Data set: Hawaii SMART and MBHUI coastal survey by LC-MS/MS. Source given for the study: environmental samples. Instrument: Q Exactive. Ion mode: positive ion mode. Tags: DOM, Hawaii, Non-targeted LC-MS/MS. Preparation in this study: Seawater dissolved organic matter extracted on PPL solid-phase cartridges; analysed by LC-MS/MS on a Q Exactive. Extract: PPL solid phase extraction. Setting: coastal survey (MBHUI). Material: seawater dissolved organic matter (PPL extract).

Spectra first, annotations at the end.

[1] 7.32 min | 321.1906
101.060 760 C5H9O2+
103.076 204 C5H11O2+
111.045 52 C6H7O2+
117.091 791 C6H13O2+
129.055 589 C6H9O3+
155.070 59 C8H11O3+
175.133 71 C9H19O3+
187.096 999 C9H15O4+
201.112 80 C10H17O4+
[2] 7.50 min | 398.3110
83.086 60 C6H11+
87.045 40 C4H7O2+
87.081 999 C5H11O+
89.060 350 C4H9O2+
101.060 115 C5H9O2+
101.096 160 C6H13O+
103.076 518 C5H11O2+
115.076 41 C6H11O2+
117.091 171 C6H13O2+
131.107 869 C7H15O2+
133.086 46 C6H13O3+
143.107 80 C8H15O2+
145.122 409 C8H17O2+
147.102 150 C7H15O3+
161.117 111 C8H17O3+
189.148 161 C10H21O3+
203.164 60 C11H23O3+
205.144 72 C10H21O4+
219.159 45
339.238 55
345.207 49
381.285 179 C19H41O7+ (NH3 lost)
[3] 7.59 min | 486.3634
87.045 86 C4H7O2+
87.081 721 C5H11O+
89.060 644 C4H9O2+
101.060 126 C5H9O2+
101.097 45 C6H13O+
103.076 489 C5H11O2+
117.091 565 C6H13O2+
131.107 999 C7H15O2+
133.086 128 C6H13O3+
143.107 80 C8H15O2+
145.122 192 C8H17O2+
147.102 209 C7H15O3+
161.117 119 C8H17O3+
175.133 195 C9H19O3+
189.148 116 C10H21O3+
191.127 48
205.143 66 C10H21O4+
469.338 51 C23H49O9+ (NH3 lost)
[4] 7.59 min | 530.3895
87.045 105 C4H7O2+
87.081 604 C5H11O+
89.060 818 C4H9O2+
101.060 135 C5H9O2+
103.076 430 C5H11O2+
117.091 837 C6H13O2+
131.107 999 C7H15O2+
133.086 238 C6H13O3+
143.107 55 C8H15O2+
145.122 107 C8H17O2+
147.102 233 C7H15O3+
161.117 160 C8H17O3+
175.133 226 C9H19O3+
189.149 102 C10H21O3+
191.128 53 C9H19O4+
205.145 42 C10H21O4+
[5] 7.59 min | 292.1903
79.055 103 C6H7+
81.070 523 C6H9+
103.076 44 C5H11O2+
107.086 200 C8H11+
109.065 186 C7H9O+
109.101 116 C8H13+
135.080 45 C9H11O+
152.107 47 C9H14NO+
153.091 64 C9H13O2+
184.133 151 C10H18NO2+
199.133 999 C11H19O3+ (C6H7N lost)
292.191 588 C17H26NO3+ (precursor)
[6] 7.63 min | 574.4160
87.045 135 C4H7O2+
87.081 538 C5H11O+
89.060 900 C4H9O2+
101.060 135 C5H9O2+
103.076 497 C5H11O2+
117.091 999 C6H13O2+
131.107 858 C7H15O2+
133.086 284 C6H13O3+
145.122 76 C8H17O2+
147.102 233 C7H15O3+
161.117 195 C8H17O3+
175.133 225 C9H19O3+
177.112 46 C8H17O4+
189.148 72 C10H21O3+
191.128 82 C9H19O4+
205.144 47 C10H21O4+
[7] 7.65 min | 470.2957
103.076 999 C5H11O2+
117.091 225 C6H13O2+
147.102 301 C7H15O3+
161.117 150 C8H17O3+
289.164 66
[8] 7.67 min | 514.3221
103.076 999 C5H11O2+
117.091 81 C6H13O2+
147.102 359 C7H15O3+
161.117 102 C8H17O3+
[9] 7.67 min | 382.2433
101.060 141 C5H9O2+
103.076 999 C5H11O2+
117.091 832 C6H13O2+
129.055 124 C6H9O3+
161.117 117 C8H17O3+
187.096 484 C9H15O4+
[10] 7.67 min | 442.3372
87.081 999 C5H11O+
89.060 580 C4H9O2+
101.060 164 C5H9O2+
101.097 85 C6H13O+
103.076 601 C5H11O2+
115.076 41 C6H11O2+
117.091 410 C6H13O2+
131.107 908 C7H15O2+
133.086 93 C6H13O3+
143.107 84 C8H15O2+
145.122 432 C8H17O2+
147.102 217 C7H15O3+
161.117 137 C8H17O3+
175.133 169 C9H19O3+
189.149 137 C10H21O3+
205.143 96 C10H21O4+
425.312 67 C21H45O8+ (NH3 lost)
[11] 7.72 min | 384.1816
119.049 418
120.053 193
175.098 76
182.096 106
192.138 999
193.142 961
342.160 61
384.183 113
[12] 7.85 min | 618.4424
85.065 54 C5H9O+
87.045 136 C4H7O2+
87.081 532 C5H11O+
89.060 999 C4H9O2+
101.060 145 C5H9O2+
103.076 359 C5H11O2+
117.091 404 C6H13O2+
131.107 554 C7H15O2+
133.086 383 C6H13O3+
143.107 61 C8H15O2+
145.086 43 C7H13O3+
145.122 112 C8H17O2+
147.102 225 C7H15O3+
161.117 79 C8H17O3+
175.133 115 C9H19O3+
177.113 55 C8H17O4+
191.128 89 C9H19O4+
447.344 41
485.358 41
[13] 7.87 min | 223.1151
81.071 56 C6H9+
93.070 61 C7H9+
95.086 56 C7H11+
107.086 87 C8H11+
109.102 52 C8H13+
119.086 45 C9H11+
121.101 54 C9H13+
125.096 41 C8H13O+ (C5H6S lost)
135.117 53 C10H15+ (C3H4OS lost)
145.101 54 C11H13+ (C2H6OS lost)
147.117 52 C11H15+ (C2H4OS lost)
148.034 56
151.058 163 C9H11S+ (C4H8O lost)
157.101 111 C12H13+ (CH6OS lost)
162.050 76
163.058 999 C10H11S+ (C3H8O lost)
163.111 42 C11H15O+ (C2H4S lost)
163.148 47 C12H19+ (COS lost)
165.092 46
172.125 434 C13H16+•
176.065 147 C11H12S+•
177.073 695 C11H13S+ (C2H6O lost)
177.127 48
205.105 188 C13H17S+ (H2O lost)
205.123 42
205.158 68
223.115 659 C13H19OS+ (precursor)
[14] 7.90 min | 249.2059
93.070 124 C7H9+
95.086 142 C7H11+
97.102 220 C7H13+
105.070 151 C8H9+
107.086 213 C8H11+
109.101 132 C8H13+
115.112 999 C7H15O+
117.091 979 C6H13O2+
119.086 300 C9H11+
121.101 204 C9H13+
123.081 116 C8H11O+
133.101 205 C10H13+
145.101 196
147.081 140
147.117 156 C11H15+
149.060 143
161.096 126
161.132 215 C12H17+ (CH12O4 lost)
171.117 115
173.154 829 C10H21O2+ (C3H8O2 lost)
175.112 130
185.133 163
189.128 245
189.164 188
203.143 260
203.179 123
231.138 356
231.173 192
[15] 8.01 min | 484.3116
103.076 999 C5H11O2+
117.091 185 C6H13O2+
147.101 176 C7H15O3+
161.117 130 C8H17O3+
289.164 61
303.180 59
347.206 51
[16] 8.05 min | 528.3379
103.076 999 C5H11O2+
117.091 44 C6H13O2+
147.102 114 C7H15O3+
161.117 146 C8H17O3+
333.191 64
[17] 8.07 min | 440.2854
103.076 999 C5H11O2+
111.044 52 C6H7O2+
113.060 48 C6H9O2+
117.091 991 C6H13O2+
147.102 88 C7H15O3+
161.117 140 C8H17O3+
169.086 47 C9H13O3+
173.081 45 C8H13O4+
175.133 132 C9H19O3+
179.128 50 C8H19O4+
187.096 72 C9H15O4+
201.112 96 C10H17O4+
289.165 189
303.180 101
347.207 45 C17H31O7+ (C3H11NO2 lost)
[18] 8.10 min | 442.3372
87.045 43 C4H7O2+
87.081 187 C5H11O+
89.060 227 C4H9O2+
101.060 55 C5H9O2+
103.076 423 C5H11O2+
104.079 97
105.081 46
117.091 999 C6H13O2+
118.095 278
119.096 114
131.107 223 C7H15O2+
133.086 62 C6H13O3+
145.122 50 C8H17O2+
147.102 63 C7H15O3+
161.117 71 C8H17O3+
173.081 46 C8H13O4+
175.133 140 C9H19O3+
176.137 47
177.138 44
290.168 53
291.170 118
442.343 53 C21H48NO8+ (precursor)
[19] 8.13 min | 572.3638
103.076 999 C5H11O2+
117.091 42 C6H13O2+
147.102 399 C7H15O3+
161.117 107 C8H17O3+
333.191 45
[20] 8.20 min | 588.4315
87.045 173 C4H7O2+
87.081 585 C5H11O+
89.060 999 C4H9O2+
101.060 198 C5H9O2+
101.097 74 C6H13O+
103.076 472 C5H11O2+
117.091 770 C6H13O2+
131.107 959 C7H15O2+
133.086 232 C6H13O3+
136.112 54
143.107 49 C8H15O2+
145.123 166 C8H17O2+
147.102 274 C7H15O3+
161.117 148 C8H17O3+
175.133 252 C9H19O3+
189.149 115 C10H21O3+
191.128 62 C9H19O4+
196.133 60 C11H18NO2+
199.133 85 C11H19O3+
205.144 69 C10H21O4+
534.378 47
[21] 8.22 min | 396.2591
101.060 249 C5H9O2+
103.076 306 C5H11O2+
117.091 678 C6H13O2+
129.055 283 C6H9O3+
175.133 124 C9H19O3+
187.096 999 C9H15O4+
201.112 185 C10H17O4+
[22] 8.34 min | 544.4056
81.070 47 C6H9+
83.086 87 C6H11+
87.045 120 C4H7O2+
87.081 999 C5H11O+
89.060 844 C4H9O2+
101.060 170 C5H9O2+
101.097 97 C6H13O+
103.076 599 C5H11O2+
117.091 494 C6H13O2+
131.107 933 C7H15O2+
133.086 243 C6H13O3+
145.122 366 C8H17O2+
147.102 182 C7H15O3+
161.117 146 C8H17O3+
175.133 172 C9H19O3+
177.113 72 C8H17O4+
189.148 146 C10H21O3+
191.128 41 C9H19O4+
205.144 52 C10H21O4+
219.159 43 C11H23O4+
371.229 49 C16H35O9+

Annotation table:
1 (321.1906): Ion C15H29O7+, likely [M+H]+ of C15H28O7; structure open.
Candidates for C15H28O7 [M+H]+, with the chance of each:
  CC(O)COC(C)COC(C)COC(=O)CCCCC(=O)O, p=19%
  CC(CO)OCC(C)OCC(C)OC(=O)CCCCC(=O)O, p=13%
  O=C(O)CCCCC(=O)OCCCOCCCOCCCO (in silico), p=12%
  not listed, p=56%
2 (398.3110): Ion C19H44NO7+, likely [M+NH4]+ of C19H40O7; structure open. Class: Organooxygen compounds.
Candidates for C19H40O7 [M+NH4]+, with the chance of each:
  CCCCOCCOCCOCCOCCOCCOCCOCCC, p=20%
  not listed, p=80%
3 (486.3634): Ion C23H52NO9+, likely [M+NH4]+ of C23H48O9; structure open.
Candidates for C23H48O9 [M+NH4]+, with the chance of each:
  CCCCOCCOCCOCCOCCOCCOCCOCCOCCOCCC (in silico), p=9%
  CCCCOCCOCCOCCOCCOCCOCCOCCOCCOC(C)C, p=8%
  not listed, p=83%
4 (530.3895): Ion C25H56NO10+, likely [M+NH4]+ of C25H52O10; structure open. Confidence 0.96.
Candidates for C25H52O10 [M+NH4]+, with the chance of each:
  CCCCOCCOCCOCCOCCOCCOCCOCCOCCOCCOC(C)C, p=16%
  CCCCOCCOCCOCCOCCOCCOCCOCCOCCOCCOCCC (in silico), p=5%
  not listed, p=79%
5 (292.1903): The ion is C17H26NO3+.
6 (574.4160): Ion C27H60NO11+, likely [M+NH4]+ of C27H56O11; structure open.
Candidates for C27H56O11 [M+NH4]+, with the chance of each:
  CCCCOCCOCCOCCOCCOCCOCCOCCOCCOCCOCCOCCC, p=16%
  CCCCOCCOCCOCCOCCOCCOCCOCCOCCOCCOCCOC(C)C, p=7%
  not listed, p=77%
7 (470.2957): Ion C21H44NO10+, likely [M+NH4]+ of C21H40O10; structure open.
8 (514.3221): Ion C23H48NO11+, likely [M+NH4]+ of C23H44O11; structure open.
9 (382.2433): Ion C17H36NO8+, likely [M+NH4]+ of C17H32O8; structure open.
10 (442.3372): Ion C21H48NO8+, likely [M+NH4]+ of C21H44O8; structure open. Class: Organooxygen compounds.
11 (384.1816): Not annotated.
12 (618.4424): Ion C29H64NO12+, likely [M+NH4]+ of C29H60O12; structure open. Class: Organooxygen compounds. Confidence 0.98.
13 (223.1151): The ion is C13H19OS+.
14 (249.2059): Ion C13H29O4+, likely [M+H]+ of C13H28O4; structure open. Class: Organooxygen compounds. Confidence 0.96.
15 (484.3116): Ion C22H46NO10+, likely [M+NH4]+ of C22H42O10; structure open.
16 (528.3379): Ion C24H50NO11+, likely [M+NH4]+ of C24H46O11; structure open.
17 (440.2854): Ion C20H42NO9+, likely [M+NH4]+ of C20H38O9; structure open.
18 (442.3372): Ion C21H48NO8+, likely [M+NH4]+ of C21H44O8; structure open. Class: Organooxygen compounds. Confidence 0.93.
19 (572.3638): Ion C26H54NO12+, likely [M+NH4]+ of C26H50O12; structure open.
Candidates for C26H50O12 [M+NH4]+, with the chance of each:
  C#CCOCCOCCOCCOCCOCCOCCOCCOCCOCCOCCOCCOC, p=12%
  not listed, p=88%
20 (588.4315): Ion C28H62NO11+, likely [M+NH4]+ of C28H58O11; structure open.
Candidates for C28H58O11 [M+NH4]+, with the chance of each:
  CCCCOCCOCCOCCOCCOCCOCCOCCOCCOCCOCCOCCCC, p=10%
  not listed, p=90%
21 (396.2591): Ion C18H38NO8+, likely [M+NH4]+ of C18H34O8; structure open.
22 (544.4056): Ion C26H58NO10+, likely [M+NH4]+ of C26H54O10; structure open. Class: Organooxygen compounds. Confidence 0.91.
